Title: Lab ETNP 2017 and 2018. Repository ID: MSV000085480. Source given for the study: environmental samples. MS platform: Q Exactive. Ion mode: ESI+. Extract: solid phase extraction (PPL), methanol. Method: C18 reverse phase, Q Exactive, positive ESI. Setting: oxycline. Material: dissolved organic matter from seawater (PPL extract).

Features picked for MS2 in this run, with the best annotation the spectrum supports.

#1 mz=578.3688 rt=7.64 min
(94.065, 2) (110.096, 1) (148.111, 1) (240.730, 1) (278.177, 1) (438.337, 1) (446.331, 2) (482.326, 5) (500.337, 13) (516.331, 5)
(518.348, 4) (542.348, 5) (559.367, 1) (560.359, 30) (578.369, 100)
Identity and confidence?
Best ion formula, uncertain: C32H52NO8+.
Assigned peaks: 578.369 precursor; 560.359 C32H50NO7+ loss of H2O; 542.348 C32H48NO6+ loss of 2 H2O; 518.348 C30H48NO6+ loss of C2H4O2; 516.331 C30H46NO6+ loss of C2H6O2; 500.337 C30H46NO5+ loss of C2H6O3; 482.326 C30H44NO4+ loss of C2H8O4; 148.111 C10H14N+; 94.065 C6H8N+

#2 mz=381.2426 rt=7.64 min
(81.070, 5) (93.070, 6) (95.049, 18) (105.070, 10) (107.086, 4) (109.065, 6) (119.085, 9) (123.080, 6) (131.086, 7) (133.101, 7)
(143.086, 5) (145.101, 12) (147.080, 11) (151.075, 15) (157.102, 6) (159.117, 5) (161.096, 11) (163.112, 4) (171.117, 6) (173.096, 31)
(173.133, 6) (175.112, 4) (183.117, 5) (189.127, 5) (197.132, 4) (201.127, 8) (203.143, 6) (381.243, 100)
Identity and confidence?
Ion formula C25H33O3+; adduct and structure open.
Assigned peaks: 381.243 precursor; 203.143 C14H19O+; 201.127 C14H17O+; 197.132 C15H17+; 189.127 C13H17O+; 183.117 C14H15+; 175.112 C12H15O+; 173.133 C13H17+; 173.096 C12H13O+; 171.117 C13H15+; 163.112 C11H15O+; 161.096 C11H13O+; 159.117 C12H15+; 157.102 C12H13+; 151.075 C9H11O2+; 147.080 C10H11O+; 145.101 C11H13+; 143.086 C11H11+; 133.101 C10H13+; 131.086 C10H11+; 123.080 C8H11O+; 119.085 C9H11+; 109.065 C7H9O+; 107.086 C8H11+; 105.070 C8H9+; 95.049 C6H7O+; 93.070 C7H9+; 81.070 C6H9+

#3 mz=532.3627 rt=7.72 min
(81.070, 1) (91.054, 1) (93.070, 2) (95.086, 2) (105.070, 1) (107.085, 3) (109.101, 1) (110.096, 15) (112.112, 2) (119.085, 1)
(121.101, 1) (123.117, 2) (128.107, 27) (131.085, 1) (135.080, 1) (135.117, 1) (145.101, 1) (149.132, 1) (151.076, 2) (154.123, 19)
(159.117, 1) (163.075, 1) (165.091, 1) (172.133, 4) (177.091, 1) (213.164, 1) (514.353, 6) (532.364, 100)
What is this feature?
Ion formula C31H50NO6+; adduct and structure open.
Assigned peaks: 532.364 precursor; 514.353 C31H48NO5+ loss of H2O; 177.091 C11H13O2+; 172.133 C9H18NO2+; 154.123 C9H16NO+; 151.076 C9H11O2+; 145.101 C11H13+; 128.107 C7H14NO+; 123.117 C9H15+; 121.101 C9H13+; 112.112 C7H14N+; 110.096 C7H12N+; 109.101 C8H13+; 107.085 C8H11+; 105.070 C8H9+; 95.086 C7H11+; 93.070 C7H9+; 81.070 C6H9+

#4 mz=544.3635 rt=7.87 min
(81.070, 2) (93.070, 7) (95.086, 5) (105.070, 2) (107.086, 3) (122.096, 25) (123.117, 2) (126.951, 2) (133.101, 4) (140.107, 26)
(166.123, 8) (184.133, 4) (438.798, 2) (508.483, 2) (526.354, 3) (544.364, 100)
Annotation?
Ion formula C32H50NO6+; adduct and structure open.
Assigned peaks: 544.364 precursor; 526.354 C32H48NO5+ loss of H2O; 184.133 C10H18NO2+; 166.123 C10H16NO+; 140.107 C8H14NO+; 133.101 C10H13+; 123.117 C9H15+; 122.096 C8H12N+; 107.086 C8H11+; 105.070 C8H9+; 95.086 C7H11+; 93.070 C7H9+; 81.070 C6H9+

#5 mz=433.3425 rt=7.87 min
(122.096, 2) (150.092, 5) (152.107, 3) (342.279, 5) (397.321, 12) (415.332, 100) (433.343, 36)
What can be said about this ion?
Ion formula C26H45N2O3+; adduct and structure open.
Assigned peaks: 433.343 precursor; 415.332 C26H43N2O2+ loss of H2O; 397.321 C26H41N2O+ loss of 2 H2O; 342.279 C23H36NO+ loss of C3H9NO2; 150.092 C9H12NO+

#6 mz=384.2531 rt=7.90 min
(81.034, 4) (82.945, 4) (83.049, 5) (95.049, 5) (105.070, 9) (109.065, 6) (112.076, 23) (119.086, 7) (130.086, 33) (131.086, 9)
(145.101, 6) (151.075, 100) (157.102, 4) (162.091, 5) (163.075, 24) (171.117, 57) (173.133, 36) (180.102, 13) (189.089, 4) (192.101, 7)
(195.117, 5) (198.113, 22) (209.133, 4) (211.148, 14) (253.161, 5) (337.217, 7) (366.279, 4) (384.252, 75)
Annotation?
Ion formula C24H34NO3+; adduct and structure open.
Assigned peaks: 384.252 precursor; 337.217 C23H29O2+ loss of CH5NO; 211.148 C16H19+; 198.113 C10H16NO3+; 195.117 C15H15+; 192.101 C11H14NO2+; 180.102 C10H14NO2+; 173.133 C13H17+; 171.117 C13H15+; 163.075 C10H11O2+; 162.091 C10H12NO+; 151.075 C9H11O2+; 145.101 C11H13+; 131.086 C10H11+; 130.086 C6H12NO2+; 119.086 C9H11+; 112.076 C6H10NO+; 109.065 C7H9O+; 105.070 C8H9+; 95.049 C6H7O+; 83.049 C5H7O+

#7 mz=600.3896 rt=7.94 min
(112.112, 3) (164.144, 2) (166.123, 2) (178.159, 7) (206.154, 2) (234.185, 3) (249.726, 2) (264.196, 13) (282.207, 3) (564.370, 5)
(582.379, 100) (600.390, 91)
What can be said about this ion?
Ion C35H54NO7+, likely [M+H]+ of C35H53NO7; structure open.
Assigned peaks: 600.390 precursor; 582.379 C35H52NO6+ loss of H2O; 564.370 C35H50NO5+ loss of 2 H2O; 264.196 C16H26NO2+; 178.159 C12H20N+
Chance of each structure for C35H53NO7 [M+H]+: 0.07 CNCCC1(C)C(=O)CCC23CCCCCC45CC(=O)C2=C(C(O)CC13)C4(C)C(O)CC5C(C)CC(O)C=C(C)C(=O)O; 0.07 CCCCC(O)C(O)C=CC1=C(CC(O)CO)C(CCCCCCC(=O)O)NC(C(C)O)CC#Cc2ccccc2CC1; 0.86 other

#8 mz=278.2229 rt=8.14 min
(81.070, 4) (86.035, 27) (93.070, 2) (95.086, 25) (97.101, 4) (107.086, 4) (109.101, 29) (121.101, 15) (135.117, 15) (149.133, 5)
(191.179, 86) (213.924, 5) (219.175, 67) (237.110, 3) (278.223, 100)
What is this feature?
Best ion formula, uncertain: C16H28N3O+.
Assigned peaks: 278.223 precursor; 219.175 C15H23O+ loss of CH5N3; 191.179 C14H23+ loss of C2H5N3O; 149.133 C11H17+; 135.117 C10H15+; 121.101 C9H13+; 109.101 C8H13+; 107.086 C8H11+; 97.101 C7H13+; 95.086 C7H11+; 81.070 C6H9+

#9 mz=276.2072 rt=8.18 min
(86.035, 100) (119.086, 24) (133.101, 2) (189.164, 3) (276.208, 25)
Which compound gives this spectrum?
Formula C16H25N3O ([M+H]+), rings plus double bonds: 6. No structure assigned.
Assigned peaks: 276.208 precursor; 119.086 C9H11+

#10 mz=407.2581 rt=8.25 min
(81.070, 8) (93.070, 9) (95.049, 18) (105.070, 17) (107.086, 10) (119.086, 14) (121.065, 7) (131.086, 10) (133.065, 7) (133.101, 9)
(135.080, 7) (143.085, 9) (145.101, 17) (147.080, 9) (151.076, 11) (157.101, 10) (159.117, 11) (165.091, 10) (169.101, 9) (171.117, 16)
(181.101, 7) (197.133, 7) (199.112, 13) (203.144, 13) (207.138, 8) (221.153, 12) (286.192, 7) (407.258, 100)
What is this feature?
Best ion formula, uncertain: C27H35O3+.
Assigned peaks: 407.258 precursor; 286.192 C19H26O2+•; 221.153 C14H21O2+; 207.138 C13H19O2+; 203.144 C14H19O+; 199.112 C14H15O+; 197.133 C15H17+; 181.101 C14H13+; 171.117 C13H15+; 169.101 C13H13+; 165.091 C10H13O2+; 159.117 C12H15+; 157.101 C12H13+; 151.076 C9H11O2+; 147.080 C10H11O+; 145.101 C11H13+; 143.085 C11H11+; 135.080 C9H11O+; 133.101 C10H13+; 133.065 C9H9O+; 131.086 C10H11+; 121.065 C8H9O+; 119.086 C9H11+; 107.086 C8H11+; 105.070 C8H9+; 95.049 C6H7O+; 93.070 C7H9+; 81.070 C6H9+

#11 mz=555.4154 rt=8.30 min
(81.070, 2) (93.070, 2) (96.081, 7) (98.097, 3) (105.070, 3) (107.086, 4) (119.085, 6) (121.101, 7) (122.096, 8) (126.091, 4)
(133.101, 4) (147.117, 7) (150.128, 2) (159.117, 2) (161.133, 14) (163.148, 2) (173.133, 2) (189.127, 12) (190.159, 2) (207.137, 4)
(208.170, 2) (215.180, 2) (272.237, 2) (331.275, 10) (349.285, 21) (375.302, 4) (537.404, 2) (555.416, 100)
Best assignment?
Best ion formula, uncertain: C34H55N2O4+.
Assigned peaks: 555.416 precursor; 537.404 C34H53N2O3+ loss of H2O; 349.285 C21H37N2O2+; 331.275 C21H35N2O+; 272.237 C19H30N+; 215.180 C16H23+; 208.170 C13H22NO+; 207.137 C13H19O2+; 190.159 C13H20N+; 189.127 C13H17O+; 173.133 C13H17+; 163.148 C12H19+; 161.133 C12H17+; 159.117 C12H15+; 150.128 C10H16N+; 147.117 C11H15+; 133.101 C10H13+; 126.091 C7H12NO+; 122.096 C8H12N+; 121.101 C9H13+; 119.085 C9H11+; 107.086 C8H11+; 105.070 C8H9+; 98.097 C6H12N+; 96.081 C6H10N+; 93.070 C7H9+; 81.070 C6H9+

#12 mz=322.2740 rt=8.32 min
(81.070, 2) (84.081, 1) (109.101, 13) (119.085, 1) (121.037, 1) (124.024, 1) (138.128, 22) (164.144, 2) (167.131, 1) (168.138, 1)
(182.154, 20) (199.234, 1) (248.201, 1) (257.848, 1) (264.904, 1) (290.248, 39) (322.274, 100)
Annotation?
Ion C20H36NO2+, likely [M+H]+ of C20H35NO2; structure open.
Assigned peaks: 322.274 precursor; 290.248 C19H32NO+ loss of CH4O; 182.154 C11H20NO+; 164.144 C11H18N+; 138.128 C9H16N+; 109.101 C8H13+; 81.070 C6H9+

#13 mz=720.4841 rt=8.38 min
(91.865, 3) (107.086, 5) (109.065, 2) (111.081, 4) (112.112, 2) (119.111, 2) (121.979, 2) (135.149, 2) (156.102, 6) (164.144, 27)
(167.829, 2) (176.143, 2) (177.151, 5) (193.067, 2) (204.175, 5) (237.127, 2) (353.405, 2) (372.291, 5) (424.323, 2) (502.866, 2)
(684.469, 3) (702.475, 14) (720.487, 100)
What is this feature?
Ion C44H66NO7+, likely [M+H]+ of C44H65NO7; structure open.
Assigned peaks: 720.487 precursor; 702.475 C44H64NO6+ loss of H2O; 372.291 C24H38NO2+; 237.127 C17H17O+; 204.175 C14H22N+; 177.151 C12H19N+•; 176.143 C12H18N+; 164.144 C11H18N+; 156.102 C8H14NO2+; 112.112 C7H14N+; 111.081 C7H11O+; 109.065 C7H9O+; 107.086 C8H11+
Chance of each structure for C44H65NO7 [M+H]+: 0.48 C=C1CCCC2=NCC(C)C(C)CC23CCC(C2(C)C=C(C)C(=O)O2)=C(C)C3C=C(C)C(O)CC2OC3(CCC4(OC(CCC4(C)O)C1)O3)CC2C; 0.52 other

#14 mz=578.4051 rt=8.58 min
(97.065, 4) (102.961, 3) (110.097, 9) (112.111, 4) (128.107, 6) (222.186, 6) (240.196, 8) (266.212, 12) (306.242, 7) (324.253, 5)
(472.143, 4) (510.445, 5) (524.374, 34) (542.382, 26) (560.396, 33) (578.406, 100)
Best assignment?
Ion C33H56NO7+, likely [M+H]+ of C33H55NO7; structure open.
Assigned peaks: 578.406 precursor; 560.396 C33H54NO6+ loss of H2O; 542.382 C33H52NO5+ loss of 2 H2O; 524.374 C33H50NO4+ loss of 3 H2O; 324.253 C19H34NO3+; 266.212 C16H28NO2+; 240.196 C14H26NO2+; 128.107 C7H14NO+; 112.111 C7H14N+; 110.097 C7H12N+; 97.065 C6H9O+

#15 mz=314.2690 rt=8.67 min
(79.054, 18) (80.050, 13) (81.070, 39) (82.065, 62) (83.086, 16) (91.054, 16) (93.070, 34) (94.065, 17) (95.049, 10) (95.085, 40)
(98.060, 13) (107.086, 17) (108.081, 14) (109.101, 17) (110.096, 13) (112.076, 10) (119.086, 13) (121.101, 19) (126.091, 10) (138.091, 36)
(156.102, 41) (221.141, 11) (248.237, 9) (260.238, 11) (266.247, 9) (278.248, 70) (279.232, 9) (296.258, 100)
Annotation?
Level 3: related to SPB 17:1;O2, with +CO (+27.9949 Da). 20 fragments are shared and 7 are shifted. Ion C18H36NO3+, neutral C18H35NO3. The formula is firmer than the structure.
Assigned peaks: 296.258 C18H34NO2+ loss of H2O; 279.232 C18H31O2+ loss of H2O + NH3; 278.248 C18H32NO+ loss of 2 H2O; 248.237 C17H30N+ loss of CH6O3; 138.091 C8H12NO+; 121.101 C9H13+; 112.076 C6H10NO+; 110.096 C7H12N+; 109.101 C8H13+; 108.081 C7H10N+; 107.086 C8H11+; 98.060 C5H8NO+; 95.085 C7H11+; 94.065 C6H8N+; 93.070 C7H9+; 91.054 C7H7+; 83.086 C6H11+; 82.065 C5H8N+; 81.070 C6H9+; 80.050 C5H6N+; 79.054 C6H7+

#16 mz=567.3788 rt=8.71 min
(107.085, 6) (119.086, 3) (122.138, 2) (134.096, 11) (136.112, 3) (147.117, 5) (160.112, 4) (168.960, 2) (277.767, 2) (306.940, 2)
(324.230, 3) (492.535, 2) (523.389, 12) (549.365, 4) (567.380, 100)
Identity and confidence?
Level 4: C34H51N2O5+.
Assigned peaks: 567.380 precursor; 523.389 C33H51N2O3+ loss of CO2; 324.230 C19H32O4+•; 160.112 C11H14N+; 147.117 C11H15+; 136.112 C9H14N+; 134.096 C9H12N+; 119.086 C9H11+; 107.085 C8H11+

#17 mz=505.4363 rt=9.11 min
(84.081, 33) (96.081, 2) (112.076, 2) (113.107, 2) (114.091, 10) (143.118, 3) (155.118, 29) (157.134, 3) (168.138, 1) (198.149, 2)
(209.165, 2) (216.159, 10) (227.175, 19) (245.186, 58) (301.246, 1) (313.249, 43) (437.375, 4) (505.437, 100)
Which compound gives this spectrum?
Best ion formula, uncertain: C31H57N2O3+.
Assigned peaks: 505.437 precursor; 437.375 C26H49N2O3+ loss of C5H8; 313.249 C17H33N2O3+; 245.186 C12H25N2O3+; 227.175 C12H23N2O2+; 216.159 C11H22NO3+; 157.134 C8H17N2O+; 155.118 C8H15N2O+; 143.118 C7H15N2O+; 114.091 C6H12NO+; 112.076 C6H10NO+; 84.081 C5H10N+

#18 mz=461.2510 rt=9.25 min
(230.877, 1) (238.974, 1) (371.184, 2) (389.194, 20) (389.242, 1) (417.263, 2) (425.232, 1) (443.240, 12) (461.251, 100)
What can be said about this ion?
Ion formula C24H38NaO7+; adduct and structure open.
Assigned peaks: 461.251 precursor; 443.240 C24H36NaO6+ loss of H2O; 417.263 C23H38NaO5+ loss of CO2; 389.194 C20H30NaO6+ loss of C4H8O; 371.184 C20H28NaO5+ loss of C4H10O2

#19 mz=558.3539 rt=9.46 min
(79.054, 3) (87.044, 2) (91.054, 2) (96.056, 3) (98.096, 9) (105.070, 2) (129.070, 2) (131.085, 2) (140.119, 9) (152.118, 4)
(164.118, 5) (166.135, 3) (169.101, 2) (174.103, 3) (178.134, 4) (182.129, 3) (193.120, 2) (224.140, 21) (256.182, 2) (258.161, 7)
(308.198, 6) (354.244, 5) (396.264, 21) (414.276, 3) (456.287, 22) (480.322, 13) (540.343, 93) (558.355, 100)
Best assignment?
Ion C31H48N3O6+, likely [M+H]+ of C31H47N3O6; structure open.
Assigned peaks: 558.355 precursor; 540.343 C31H46N3O5+ loss of H2O; 480.322 C29H42N3O3+ loss of C2H6O3; 456.287 C26H38N3O4+; 396.264 C24H34N3O2+; 354.244 C23H32NO2+; 258.161 C15H20N3O+; 224.140 C11H18N3O2+; 178.134 C10H16N3+; 164.118 C9H14N3+; 152.118 C8H14N3+; 140.119 C7H14N3+; 98.096 C6H12N+

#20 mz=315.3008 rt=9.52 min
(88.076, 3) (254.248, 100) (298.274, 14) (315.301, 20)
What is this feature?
Ion C18H39N2O2+, likely [M+H]+ of C18H38N2O2; structure open.
Assigned peaks: 315.301 precursor; 298.274 C18H36NO2+ loss of NH3; 254.248 C16H32NO+ loss of C2H7NO
Chance of each structure for C18H38N2O2 [M+H]+: 0.18 N-[2-(2-hydroxyethylamino)ethyl]tetradecanamide, CCCCCCCCCCCCCC(=O)NCCNCCO; 0.82 other

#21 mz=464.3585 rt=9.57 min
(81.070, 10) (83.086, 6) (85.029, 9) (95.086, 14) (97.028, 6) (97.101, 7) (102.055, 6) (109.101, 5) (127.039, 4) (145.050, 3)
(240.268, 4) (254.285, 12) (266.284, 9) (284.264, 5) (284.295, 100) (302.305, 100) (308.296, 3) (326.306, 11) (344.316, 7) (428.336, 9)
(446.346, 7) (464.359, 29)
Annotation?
Ion formula C24H50NO7+; adduct and structure open.
Assigned peaks: 464.359 precursor; 446.346 C24H48NO6+ loss of H2O; 428.336 C24H46NO5+ loss of 2 H2O; 344.316 C20H42NO3+; 326.306 C20H40NO2+; 302.305 C18H40NO2+; 284.295 C18H38NO+; 266.284 C18H36N+; 254.285 C17H36N+; 109.101 C8H13+; 102.055 C4H8NO2+; 97.101 C7H13+; 97.028 C5H5O2+; 95.086 C7H11+; 85.029 C4H5O2+; 83.086 C6H11+; 81.070 C6H9+

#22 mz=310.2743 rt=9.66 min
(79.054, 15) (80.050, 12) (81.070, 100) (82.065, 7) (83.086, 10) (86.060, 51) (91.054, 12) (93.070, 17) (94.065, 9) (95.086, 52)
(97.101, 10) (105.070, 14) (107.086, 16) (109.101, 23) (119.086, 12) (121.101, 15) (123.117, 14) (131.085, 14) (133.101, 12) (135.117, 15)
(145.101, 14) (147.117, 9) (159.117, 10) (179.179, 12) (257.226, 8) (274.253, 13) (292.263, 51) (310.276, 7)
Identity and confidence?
Ion formula C19H36NO2+; adduct and structure open.
Assigned peaks: 310.276 precursor; 292.263 C19H34NO+ loss of H2O; 274.253 C19H32N+ loss of 2 H2O; 257.226 C19H29+ loss of 2 H2O + NH3; 179.179 C13H23+; 159.117 C12H15+; 147.117 C11H15+; 145.101 C11H13+; 135.117 C10H15+; 133.101 C10H13+; 131.085 C10H11+; 123.117 C9H15+; 121.101 C9H13+; 119.086 C9H11+; 109.101 C8H13+; 107.086 C8H11+; 105.070 C8H9+; 97.101 C7H13+; 95.086 C7H11+; 94.065 C6H8N+; 93.070 C7H9+; 91.054 C7H7+; 86.060 C4H8NO+; 83.086 C6H11+; 82.065 C5H8N+; 81.070 C6H9+; 80.050 C5H6N+; 79.054 C6H7+
